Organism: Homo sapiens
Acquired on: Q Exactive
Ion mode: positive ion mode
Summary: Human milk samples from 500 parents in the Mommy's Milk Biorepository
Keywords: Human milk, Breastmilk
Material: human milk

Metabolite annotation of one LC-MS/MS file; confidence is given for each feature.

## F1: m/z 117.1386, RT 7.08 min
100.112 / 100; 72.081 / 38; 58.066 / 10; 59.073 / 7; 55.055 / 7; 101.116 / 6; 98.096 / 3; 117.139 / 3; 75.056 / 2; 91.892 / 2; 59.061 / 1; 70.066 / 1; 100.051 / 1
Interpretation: Ion C6H17N2+, likely [M+H]+ of C6H16N2; structure open. Class: Organonitrogen compounds. (p = 0.97).
Peak formulas, by exact mass: m/z 117.139 precursor; m/z 100.112 C6H14N+ (loss of NH3); m/z 72.081 C4H10N+ (loss of C2H7N); m/z 58.066 C3H8N+ (loss of C3H9N); m/z 55.055 C4H7+ (loss of C2H10N2)

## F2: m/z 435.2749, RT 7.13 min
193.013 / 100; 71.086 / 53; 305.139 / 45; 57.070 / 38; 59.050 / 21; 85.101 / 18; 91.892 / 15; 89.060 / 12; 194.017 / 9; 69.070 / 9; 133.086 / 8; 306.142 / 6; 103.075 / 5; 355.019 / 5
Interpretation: Ion C25H39O6+, likely [M+H]+ of C25H38O6; structure open. Class: Benzene and substituted derivatives. (p = 0.92).
Peak formulas, by exact mass: m/z 305.139 C17H21O5+; m/z 193.013 C9H5O5+; m/z 103.075 C5H11O2+; m/z 85.101 C6H13+; m/z 71.086 C5H11+; m/z 69.070 C5H9+; m/z 59.050 C3H7O+; m/z 57.070 C4H9+
Candidates for C25H38O6 [M+H]+, with the chance of each: 10% 2,5-bis(2-ethylhexoxycarbonyl)benzoic acid, CCCCC(CC)COC(=O)c1ccc(C(=O)OCC(CC)CCCC)c(C(=O)O)c1; 6% 2,4-Di-(2-ethylhexyl) trimellitate, CCCCC(CC)COC(=O)c1ccc(C(=O)O)c(C(=O)OCC(CC)CCCC)c1; 6% 3,4-bis(2-ethylhexoxycarbonyl)benzoic acid, CCCCC(CC)COC(=O)c1ccc(C(=O)O)cc1C(=O)OCC(CC)CCCC; 4% 2,5-bis(octoxycarbonyl)benzoic acid, CCCCCCCCOC(=O)c1ccc(C(=O)OCCCCCCCC)c(C(=O)O)c1; 74% none of these

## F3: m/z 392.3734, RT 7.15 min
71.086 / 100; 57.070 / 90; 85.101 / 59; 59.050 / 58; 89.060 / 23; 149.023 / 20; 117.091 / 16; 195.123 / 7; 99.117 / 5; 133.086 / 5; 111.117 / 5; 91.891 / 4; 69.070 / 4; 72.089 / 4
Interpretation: Ion C22H50NO4+, likely [M+NH4]+ of C22H46O4; structure open. (p = 0.94).
Peak formulas, by exact mass: m/z 117.091 C6H13O2+; m/z 111.117 C8H15+; m/z 99.117 C7H15+; m/z 85.101 C6H13+; m/z 71.086 C5H11+; m/z 69.070 C5H9+; m/z 59.050 C3H7O+; m/z 57.070 C4H9+
Candidates for C22H46O4 [M+NH4]+, with the chance of each: 10% CCCCCCCCCCCCCOCC(C)OCC(C)OCC(C)O (in silico); 90% none of these

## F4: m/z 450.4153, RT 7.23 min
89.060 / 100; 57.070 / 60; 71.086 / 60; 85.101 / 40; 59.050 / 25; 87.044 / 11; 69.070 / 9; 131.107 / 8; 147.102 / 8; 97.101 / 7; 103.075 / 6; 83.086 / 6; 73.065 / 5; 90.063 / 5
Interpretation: Ion C25H56NO5+, likely [M+NH4]+ of C25H52O5; structure open. (p = 0.90).
Peak formulas, by exact mass: m/z 147.102 C7H15O3+; m/z 131.107 C7H15O2+; m/z 103.075 C5H11O2+; m/z 97.101 C7H13+; m/z 87.044 C4H7O2+; m/z 85.101 C6H13+; m/z 83.086 C6H11+; m/z 73.065 C4H9O+; m/z 71.086 C5H11+; m/z 69.070 C5H9+; m/z 59.050 C3H7O+; m/z 57.070 C4H9+
Candidates for C25H52O5 [M+NH4]+, with the chance of each: 19% CCCCCCCCCCCCCOCC(C)OCC(C)OCC(C)OCC(C)O (in silico); 81% none of these

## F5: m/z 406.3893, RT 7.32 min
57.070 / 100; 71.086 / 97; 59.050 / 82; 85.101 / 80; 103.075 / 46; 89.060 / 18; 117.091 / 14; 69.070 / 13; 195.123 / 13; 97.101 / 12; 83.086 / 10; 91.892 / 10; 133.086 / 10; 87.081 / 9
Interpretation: Ion C23H52NO4+, likely [M+NH4]+ of C23H48O4; structure open. (p = 0.94).
Peak formulas, by exact mass: m/z 117.091 C6H13O2+; m/z 103.075 C5H11O2+; m/z 97.101 C7H13+; m/z 87.081 C5H11O+; m/z 85.101 C6H13+; m/z 83.086 C6H11+; m/z 71.086 C5H11+; m/z 69.070 C5H9+; m/z 59.050 C3H7O+; m/z 57.070 C4H9+
Candidates for C23H48O4 [M+NH4]+, with the chance of each: 48% CCCCCCCCCCCCCCOCC(C)OCC(C)OCC(C)O; 4% 2-[2-(2-tetradecoxypropoxy)propoxy]propan-1-ol, CCCCCCCCCCCCCCOC(C)COC(C)COC(C)CO; 48% none of these

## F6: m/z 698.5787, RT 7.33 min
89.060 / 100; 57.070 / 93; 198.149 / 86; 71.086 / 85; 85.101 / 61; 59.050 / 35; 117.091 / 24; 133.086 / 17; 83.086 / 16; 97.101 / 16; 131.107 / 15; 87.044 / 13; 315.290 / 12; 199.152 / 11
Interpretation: Composition C37H80NO10+; not identified further. Class: Organooxygen compounds. (p = 0.97).
Peak formulas, by exact mass: m/z 315.290 C19H39O3+; m/z 198.149 C11H20NO2+; m/z 131.107 C7H15O2+; m/z 117.091 C6H13O2+; m/z 97.101 C7H13+; m/z 87.044 C4H7O2+; m/z 85.101 C6H13+; m/z 83.086 C6H11+; m/z 71.086 C5H11+; m/z 59.050 C3H7O+; m/z 57.070 C4H9+

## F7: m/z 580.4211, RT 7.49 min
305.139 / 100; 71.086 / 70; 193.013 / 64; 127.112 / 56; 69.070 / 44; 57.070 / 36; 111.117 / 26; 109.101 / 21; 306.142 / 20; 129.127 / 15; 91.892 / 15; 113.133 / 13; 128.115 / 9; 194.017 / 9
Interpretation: Ion C33H58NO7+, likely [M+NH4]+ of C33H54O7; structure open. Class: Benzene and substituted derivatives. (p = 0.96).
Peak formulas, by exact mass: m/z 305.139 C17H21O5+; m/z 193.013 C9H5O5+; m/z 129.127 C8H17O+; m/z 127.112 C8H15O+; m/z 113.133 C8H17+; m/z 111.117 C8H15+; m/z 109.101 C8H13+; m/z 71.086 C5H11+; m/z 69.070 C5H9+; m/z 57.070 C4H9+

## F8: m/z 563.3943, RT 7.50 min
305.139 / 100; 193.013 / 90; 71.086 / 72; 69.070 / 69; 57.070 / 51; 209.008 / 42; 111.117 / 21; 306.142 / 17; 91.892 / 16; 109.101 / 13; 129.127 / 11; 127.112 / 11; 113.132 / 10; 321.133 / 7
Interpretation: Ion C33H55O7+, likely [M+H]+ of C33H54O7; structure open. (p = 0.98).
Peak formulas, by exact mass: m/z 321.133 C17H21O6+; m/z 305.139 C17H21O5+; m/z 209.008 C9H5O6+; m/z 193.013 C9H5O5+; m/z 129.127 C8H17O+; m/z 127.112 C8H15O+; m/z 113.132 C8H17+; m/z 111.117 C8H15+; m/z 109.101 C8H13+; m/z 71.086 C5H11+; m/z 69.070 C5H9+; m/z 57.070 C4H9+

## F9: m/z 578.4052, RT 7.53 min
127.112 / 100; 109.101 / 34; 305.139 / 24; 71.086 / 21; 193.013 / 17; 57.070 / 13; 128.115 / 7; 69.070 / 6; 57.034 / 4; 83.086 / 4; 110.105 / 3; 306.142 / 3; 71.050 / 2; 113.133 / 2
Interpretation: Ion C33H56NO7+, likely [M+NH4]+ of C33H52O7; structure open. Class: Benzene and substituted derivatives. (p = 0.98).
Peak formulas, by exact mass: m/z 305.139 C17H21O5+; m/z 193.013 C9H5O5+; m/z 127.112 C8H15O+; m/z 109.101 C8H13+; m/z 71.086 C5H11+; m/z 69.070 C5H9+; m/z 57.070 C4H9+; m/z 57.034 C3H5O+

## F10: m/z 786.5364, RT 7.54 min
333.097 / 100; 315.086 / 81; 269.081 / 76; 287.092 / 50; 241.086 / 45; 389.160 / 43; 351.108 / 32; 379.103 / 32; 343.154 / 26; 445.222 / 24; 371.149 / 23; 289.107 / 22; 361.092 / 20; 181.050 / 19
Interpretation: Not annotated.

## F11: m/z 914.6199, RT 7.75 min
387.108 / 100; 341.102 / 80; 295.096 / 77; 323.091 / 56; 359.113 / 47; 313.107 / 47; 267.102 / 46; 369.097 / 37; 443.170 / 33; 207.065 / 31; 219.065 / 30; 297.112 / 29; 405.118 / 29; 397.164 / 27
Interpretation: Unassigned.

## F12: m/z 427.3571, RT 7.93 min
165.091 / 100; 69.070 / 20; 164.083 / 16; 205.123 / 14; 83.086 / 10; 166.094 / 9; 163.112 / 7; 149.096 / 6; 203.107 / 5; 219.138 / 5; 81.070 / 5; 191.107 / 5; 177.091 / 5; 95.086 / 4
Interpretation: Composition C29H47O2+; not identified further. (p = 0.99).
Peak formulas, by exact mass: m/z 219.138 C14H19O2+; m/z 205.123 C13H17O2+; m/z 203.107 C13H15O2+; m/z 191.107 C12H15O2+; m/z 177.091 C11H13O2+; m/z 165.091 C10H13O2+; m/z 164.083 C10H12O2+•; m/z 163.112 C11H15O+; m/z 149.096 C10H13O+; m/z 83.086 C6H11+; m/z 81.070 C6H9+; m/z 69.070 C5H9+
